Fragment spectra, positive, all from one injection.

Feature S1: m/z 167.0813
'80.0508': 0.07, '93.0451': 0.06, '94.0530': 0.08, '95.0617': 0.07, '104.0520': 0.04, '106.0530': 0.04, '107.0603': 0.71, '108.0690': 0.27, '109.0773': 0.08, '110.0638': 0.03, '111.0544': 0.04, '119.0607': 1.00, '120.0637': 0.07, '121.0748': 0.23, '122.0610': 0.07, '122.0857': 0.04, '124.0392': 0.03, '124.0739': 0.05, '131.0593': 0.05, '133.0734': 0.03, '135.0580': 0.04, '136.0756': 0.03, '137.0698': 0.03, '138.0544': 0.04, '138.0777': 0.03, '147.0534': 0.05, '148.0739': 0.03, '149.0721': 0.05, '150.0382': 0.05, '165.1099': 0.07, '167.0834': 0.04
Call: The ion is C8H11N2O2+. Another ion of the same compound would help confirm this. Retention time: 0.5 min.
Peak assignments: 93.0451 = C5H5N2+ loss of C3H6O2; 107.0603 = C6H7N2+ loss of C2H4O2; 108.0690 = C6H8N2+•; 119.0607 = C7H7N2+ loss of CH4O2; 122.0610 = C7H8NO+ loss of CH3NO; 167.0834 = precursor

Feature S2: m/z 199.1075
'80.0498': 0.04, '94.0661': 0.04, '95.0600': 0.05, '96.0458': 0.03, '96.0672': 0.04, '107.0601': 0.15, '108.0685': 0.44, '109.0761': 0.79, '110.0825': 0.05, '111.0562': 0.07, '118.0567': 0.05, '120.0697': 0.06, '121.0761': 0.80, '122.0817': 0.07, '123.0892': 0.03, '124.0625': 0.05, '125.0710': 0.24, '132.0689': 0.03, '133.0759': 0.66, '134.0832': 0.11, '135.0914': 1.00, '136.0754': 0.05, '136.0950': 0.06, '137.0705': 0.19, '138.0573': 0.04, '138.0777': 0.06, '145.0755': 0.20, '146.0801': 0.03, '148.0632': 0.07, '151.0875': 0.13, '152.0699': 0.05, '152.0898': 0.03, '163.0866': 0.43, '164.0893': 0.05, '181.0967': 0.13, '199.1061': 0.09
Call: Likely formula C9H14N2O3 ([M+H]+, ion C9H15N2O3+). Class: Diazines. Retention time: 0.5 min.
Peak assignments: 95.0600 = C5H7N2+; 107.0601 = C6H7N2+ loss of C3H8O3; 108.0685 = C6H8N2+•; 109.0761 = C6H9N2+ loss of C3H6O3; 111.0562 = C5H7N2O+ loss of C4H8O2; 121.0761 = C7H9N2+ loss of C2H6O3; 125.0710 = C6H9N2O+ loss of C3H6O2; 133.0759 = C8H9N2+ loss of CH6O3; 134.0832 = C8H10N2+•; 135.0914 = C8H11N2+ loss of CH2O2 + H2O; 136.0754 = C8H10NO+ loss of CH5NO2; 137.0705 = C7H9N2O+ loss of C2H6O2; 145.0755 = C9H9N2+ loss of 3 H2O; 151.0875 = C8H11N2O+ loss of CH4O2; 152.0699 = C8H10NO2+ loss of CH5NO; 163.0866 = C9H11N2O+ loss of 2 H2O; 181.0967 = C9H13N2O2+ loss of H2O; 199.1061 = precursor
Candidates for C9H14N2O3 [M+H]+, with the chance of each: 2-Methyl-3-(2',3',4'-trihydroxybutyl)pyrazine, Cc1nccnc1CC(O)C(O)CO (0.36); 4-(6-methylpyrazin-2-yl)butane-1,2,3-triol, Cc1cncc(CC(O)C(O)CO)n1 (0.17); none of these (0.47)

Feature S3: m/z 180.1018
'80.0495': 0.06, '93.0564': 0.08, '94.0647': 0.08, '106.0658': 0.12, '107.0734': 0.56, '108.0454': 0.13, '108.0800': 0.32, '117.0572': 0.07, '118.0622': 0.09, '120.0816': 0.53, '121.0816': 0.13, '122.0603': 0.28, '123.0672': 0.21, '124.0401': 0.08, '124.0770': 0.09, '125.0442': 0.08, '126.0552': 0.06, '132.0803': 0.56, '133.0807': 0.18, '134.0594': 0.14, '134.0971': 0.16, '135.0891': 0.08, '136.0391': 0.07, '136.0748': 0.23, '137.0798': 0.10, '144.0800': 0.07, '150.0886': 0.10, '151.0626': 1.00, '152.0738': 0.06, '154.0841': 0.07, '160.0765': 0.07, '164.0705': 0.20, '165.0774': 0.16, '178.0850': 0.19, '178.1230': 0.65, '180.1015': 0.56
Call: Likely formula C10H13NO2 ([M+H]+, ion C10H14NO2+). Class: Pyridines and derivatives. Retention time: 0.5 min.
Peak assignments: 80.0495 = C5H6N+; 94.0647 = C6H8N+ loss of C4H6O2; 106.0658 = C7H8N+ loss of C3H6O2; 107.0734 = C7H9N+•; 108.0800 = C7H10N+ loss of C3H4O2; 120.0816 = C8H10N+ loss of C2H4O2; 122.0603 = C7H8NO+ loss of C3H6O; 123.0672 = C7H9NO+•; 124.0401 = C6H6NO2+ loss of C4H8; 126.0552 = C6H8NO2+ loss of C4H6; 132.0803 = C9H10N+ loss of CH4O2; 134.0594 = C8H8NO+ loss of C2H6O; 134.0971 = C9H12N+ loss of CH2O2; 136.0391 = C7H6NO2+ loss of C3H8; 136.0748 = C8H10NO+ loss of C2H4O; 144.0800 = C10H10N+ loss of 2 H2O; 151.0626 = C8H9NO2+•; 164.0705 = C9H10NO2+ loss of CH4; 180.1015 = precursor
Candidates for C10H13NO2 [M+H]+, with the chance of each: 6-methyl-2-propylpyridine-3-carboxylic acid, CCCc1nc(C)ccc1C(=O)O (0.39); none of these (0.61)

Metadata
Source: Coffea arabica
Acquired on: maXis
Study design: Coffee products (ground, whole-bean and brewed) were profiled by untargeted LC-MS/MS as part of a food metabolomics class project. The design compares solid coffee extracts with brewed liquid coffee extracts across commercial products.
Coffee form: ground
Extract: ethanol-water (9:1)
Material: brewed liquid coffee
Latitude and longitude as deposited: 32.87 N, 117.23 W
Method: C18 reverse phase UHPLC, maXis Impact HD, ESI positive
Project: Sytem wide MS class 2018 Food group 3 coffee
Tags: coffee, food, GFOP
Accession: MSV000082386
